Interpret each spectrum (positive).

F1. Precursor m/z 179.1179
Faint, up to 10%:
84.0809 [C5H10N+ (C5H5NO lost)], 107.0491 [C7H7O+ (C3H8N2 lost)], 120.0807 [C8H10N+ (C2H5NO lost)], 123.0552 [C6H7N2O+ (C4H8 lost)], 123.0916 [C7H11N2+ (C3H4O lost)], 134.0964 [C9H12N+ (CH3NO lost)], 136.1120 [C9H14N+ (HNCO lost)], 137.1074 [C8H13N2+ (C2H2O lost)], 150.0788 [C8H10N2O+•], 151.1229 [C9H15N2+ (CO lost)], 162.0912 [C10H12NO+ (NH3 lost)]
Moderate, 10 to 30%:
135.0804 [C9H11O+ (CH4N2 lost)], 162.1277
Intense, over 30%:
179.1182 [C10H15N2O+ precursor]
ID: Ion formula C10H15N2O+; adduct and structure open. Retention 2.1 min.

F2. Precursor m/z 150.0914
Faint, up to 10%:
133.0647 [C9H9O+ (NH3 lost)]
Moderate, 10 to 30%:
91.0542 [C7H7+ (C2H5NO lost)], 150.0914 [C9H12NO+ precursor]
Intense, over 30%:
105.0699 [C8H9+ (CH3NO lost)]
ID: Ion formula C9H12NO+; adduct and structure open. Retention 2.1 min.

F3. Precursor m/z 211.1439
Faint, up to 10%:
86.0965 [C5H12N+ (C6H7NO2 lost)], 98.0600 [C5H8NO+ (C6H11NO lost)], 101.0596, 118.0862 [C5H12NO2+ (C6H7N lost)], 127.0865 [C6H11N2O+ (C5H8O lost)], 152.1070 [C9H14NO+ (C2H5NO lost)], 165.1020 [C9H13N2O+ (C2H6O lost)], 166.1226 [C10H16NO+ (CH3NO lost)], 183.1490, 193.0968, 193.1340
Moderate, 10 to 30%:
211.1444 [C11H19N2O2+ precursor]
Intense, over 30%:
112.0756 [C6H10NO+ (C5H9NO lost)], 140.0705 [C7H10NO2+ (C4H9N lost)]
ID: Likely formula C11H18N2O2 ([M+H]+, ion C11H19N2O2+). Retention 2.2 min.
Structure candidates for C11H18N2O2 [M+H]+, most likely first: Cyclo(proline-leucine), CC(C)CC1NC(=O)C2CCCN2C1=O 14%; 3-methyl-N-(2-oxoazepan-3-yl)but-2-enamide, CC(C)=CC(=O)NC1CCCCNC1=O 4%; not listed 82%

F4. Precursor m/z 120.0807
Faint, up to 10%:
79.0543 [C6H7+ (C2H3N lost)], 91.0544 [C7H7+ (CH3N lost)], 92.0495 [C6H6N+ (C2H4 lost)], 93.0698 [C7H9+ (HCN lost)], 96.9949
Moderate, 10 to 30%:
103.0542 [C8H7+ (NH3 lost)]
Intense, over 30%:
120.0808 [C8H10N+ precursor]
ID: Ion formula C8H10N+; adduct and structure open. Retention 2.2 min.

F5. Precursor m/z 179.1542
Faint, up to 10%:
80.0496 [C5H6N+ (C6H13N lost)], 82.0652 [C5H8N+ (C6H11N lost)], 109.0761 [C6H9N2+ (C5H10 lost)], 120.0807 [C8H10N+ (C3H9N lost)], 122.0964 [C8H12N+ (C3H7N lost)], 123.0916 [C7H11N2+ (C4H8 lost)], 134.0964 [C9H12N+ (C2H7N lost)], 136.1121 [C9H14N+ (C2H5N lost)], 137.1072 [C8H13N2+ (C3H6 lost)], 151.1228 [C9H15N2+ (C2H4 lost)], 162.0914, 164.0947
Moderate, 10 to 30%:
162.1277 [C11H16N+ (NH3 lost)]
Intense, over 30%:
179.1541 [C11H19N2+ precursor]
ID: Likely formula C11H18N2 ([M+H]+, ion C11H19N2+). Retention 2.2 min.

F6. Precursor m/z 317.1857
Faint, up to 10%:
84.0809 [C5H10N+], 110.0713, 120.0808 [C8H10N+ (C10H15NO3 lost)], 156.0770, 171.1131 [C8H15N2O2+ (C10H10O lost)], 203.1067 [C13H15O2+ (C5H10N2O lost)], 231.1009 [C14H15O3+ (C4H10N2 lost)], 235.1194 [C13H17NO3+•], 253.1287
Moderate, 10 to 30%:
86.0965 [C5H12N+], 143.1180 [C7H15N2O+ (C11H10O2 lost)], 248.1278 [C14H18NO3+ (C4H7N lost)], 300.1593 [C18H22NO3+ (NH3 lost)]
Intense, over 30%:
317.1871 [C18H25N2O3+ precursor]
ID: Formula only (level 4): C18H24N2O3, [M+H]+. Retention 2.2 min.

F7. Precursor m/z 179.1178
Faint, up to 10%:
82.0652 [C5H8N+ (C5H7NO lost)], 84.0809 [C5H10N+ (C5H5NO lost)], 96.0807 [C6H10N+ (C4H5NO lost)], 120.0808 [C8H10N+ (C2H5NO lost)], 122.0964 [C8H12N+ (C2H3NO lost)], 123.0552 [C6H7N2O+ (C4H8 lost)], 123.0916 [C7H11N2+ (C3H4O lost)], 134.0962 [C9H12N+ (CH3NO lost)], 136.1122 [C9H14N+ (HNCO lost)], 137.1072 [C8H13N2+ (C2H2O lost)], 151.1228 [C9H15N2+ (CO lost)], 162.1277
Moderate, 10 to 30%:
80.0496 [C5H6N+ (C5H9NO lost)]
Intense, over 30%:
179.1180 [C10H15N2O+ precursor]
ID: Ion formula C10H15N2O+; adduct and structure open. Retention 2.2 min.

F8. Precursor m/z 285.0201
Faint, up to 10%:
92.0493 [C6H6N+ (*c1ccc(N)cc1)], 110.0599 [C6H8NO+ (C4H2ClN3OS lost)], 130.0165 [C4H5ClN3+ (*Nc1ccc(Cl)nn1)]
Moderate, 10 to 30%:
285.0202 [C10H10ClN4O2S+ precursor]
Intense, over 30%:
108.0443 [C6H6NO+ (C4H4ClN3OS lost)], 156.0112 [C6H6NO2S+ (*S(=O)(=O)c1ccc(N)cc1)]
ID: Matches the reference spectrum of Sulfachloropyridazine. Formula C10H9ClN4O2S, ion [M+H]+, structure Nc1ccc(S(=O)(=O)Nc2ccc(Cl)nn2)cc1. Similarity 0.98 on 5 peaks. Retention 2.3 min.

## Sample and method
Species: Homo sapiens
Mass spectrometer: Q Exactive
Preparation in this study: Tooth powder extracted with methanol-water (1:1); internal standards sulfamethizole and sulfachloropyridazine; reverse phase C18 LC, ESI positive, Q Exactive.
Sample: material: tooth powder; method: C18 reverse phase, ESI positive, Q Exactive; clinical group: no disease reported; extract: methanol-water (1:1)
Title: phase2 1000 teeth
Tags: Teeth, Stains
MassIVE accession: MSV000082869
